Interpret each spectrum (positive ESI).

add_spectrum(SpectrumId="F1", PrecursorMz=568.3401, ChargeState="1+", mz=[86.096,104.107,119.085,125.000,142.025,184.073,209.122,258.070,258.111,285.219,497.359,550.332,566.392,568.336], abundance=[0.08,0.11,0.06,0.07,0.14,0.96,0.07,0.07,0.12,0.07,0.06,0.09,0.05,1.00], assignment=["C5H12N+","C5H14NO+","C9H11+","C2H6O4P+","C2H9NO4P+","C5H15NO4P+","","","C15H16NO3+","C20H29O+","","","","precursor"])
Call: Fragments are those of a lysophosphatidylcholine. Mass fits LPC 22:6, C30H50NO7P, as [M+H]+. Retention time: 7.0 min.

add_spectrum(SpectrumId="F2", PrecursorMz=496.3391, ChargeState="1+", mz=[106.048,184.072,185.075,313.271,393.241,480.273,496.338], abundance=[0.04,1.00,0.04,0.20,0.06,0.06,0.75], assignment=["","C5H15NO4P+","","C19H37O3+","","","precursor"])
Call: Composition C24H51NO7P+; not identified further. (p = 1.00). Retention time: 7.1 min.

add_spectrum(SpectrumId="F3", PrecursorMz=454.2923, ChargeState="1+", mz=[216.062,282.278,313.273,314.276,393.238,436.281,437.285,454.292], abundance=[0.05,0.11,0.99,0.18,0.07,0.28,0.06,1.00], assignment=["C5H15NO6P+","C18H36NO+","C19H37O3+","","C19H38O6P+ loss of C2H7NO","C21H43NO6P+ loss of H2O","","precursor"])
Call: Lipid: LPE 16:0 (C21H44NO7P, [M+H]+). Retention time: 7.2 min.

add_spectrum(SpectrumId="F4", PrecursorMz=294.2054, ChargeState="1+", mz=[161.095,165.054,173.099,179.107,203.105,214.943,221.116,222.115,223.133,275.193,275.231,277.173,278.186,294.205], abundance=[0.52,0.07,0.08,0.06,0.21,0.13,1.00,0.10,0.06,0.06,0.08,0.14,0.07,0.17], assignment=["C11H13O+","C9H9O3+","","","","","C13H17O3+ loss of C4H11N","","C13H19O3+ loss of C4H9N","","","","","precursor"])
Call: Composition C17H28NO3+; not identified further. (p = 1.00). Retention time: 7.2 min.

add_spectrum(SpectrumId="F5", PrecursorMz=443.3512, ChargeState="1+", mz=[121.101,133.102,159.118,175.148,177.163,189.162,201.165,203.178,249.186,423.363,425.341,426.345,441.374,443.353], abundance=[0.23,0.21,0.20,0.23,0.34,0.29,0.20,0.32,0.23,0.19,1.00,0.25,0.49,0.52], assignment=["C9H13+","C10H13+","","C13H19+","C13H21+","C14H21+","","C15H23+","","","C29H45O2+ loss of H2O","","","precursor"])
Call: Composition C29H47O3+; not identified further. (p = 1.00). Retention time: 7.3 min.

add_spectrum(SpectrumId="F6", PrecursorMz=459.3459, ChargeState="1+", mz=[145.101,173.131,175.147,177.163,187.148,189.164,201.163,203.178,233.152,247.168,423.325,441.335,442.339,459.347], abundance=[0.28,0.24,0.23,0.83,0.46,0.30,0.54,0.21,0.53,0.55,0.55,1.00,0.31,0.95], assignment=["C11H13+","C13H17+","C13H19+","C13H21+","C14H19+","C14H21+","C15H21+","C15H23+","C15H21O2+","C16H23O2+","C29H43O2+ loss of 2 H2O","C29H45O3+ loss of H2O","","precursor"])
Call: Ion C29H47O4+, likely [M+H]+ of C29H46O4; structure open. Class: Prenol lipids. (p = 0.84). Retention time: 7.4 min.

add_spectrum(SpectrumId="F7", PrecursorMz=480.3076, ChargeState="1+", mz=[165.090,308.294,339.288,340.292,419.256,425.337,462.298,463.299,480.307], abundance=[0.05,0.13,0.99,0.19,0.05,0.05,0.20,0.05,1.00], assignment=["C10H13O2+","C20H38NO+","C21H39O3+","","C21H40O6P+ loss of C2H7NO","","C23H45NO6P+ loss of H2O","","precursor"])
Call: lysophosphatidylethanolamine; LPE 18:1; C23H46NO7P; [M+H]+. Retention time: 7.4 min.

add_spectrum(SpectrumId="F8", PrecursorMz=281.2461, ChargeState="1+", mz=[81.070,83.086,95.084,97.101,109.100,111.116,121.100,135.116,139.109,147.115,179.177,245.223,263.236,281.247], abundance=[0.12,0.18,0.28,0.26,0.11,0.19,0.13,0.13,0.09,0.11,0.10,0.24,0.44,1.00], assignment=["C6H9+","C6H11+","C7H11+","C7H13+","C8H13+","C8H15+","C9H13+","C10H15+","","","","","C18H31O+ loss of H2O","precursor"])
Call: Composition C18H33O2+; not identified further. (p = 1.00). Retention time: 7.4 min.

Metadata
Sample origin: Mus musculus
Acquired on: maXis
Preparation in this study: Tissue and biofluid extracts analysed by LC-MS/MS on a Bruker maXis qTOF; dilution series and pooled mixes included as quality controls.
Sample metadata: material: feces
Project: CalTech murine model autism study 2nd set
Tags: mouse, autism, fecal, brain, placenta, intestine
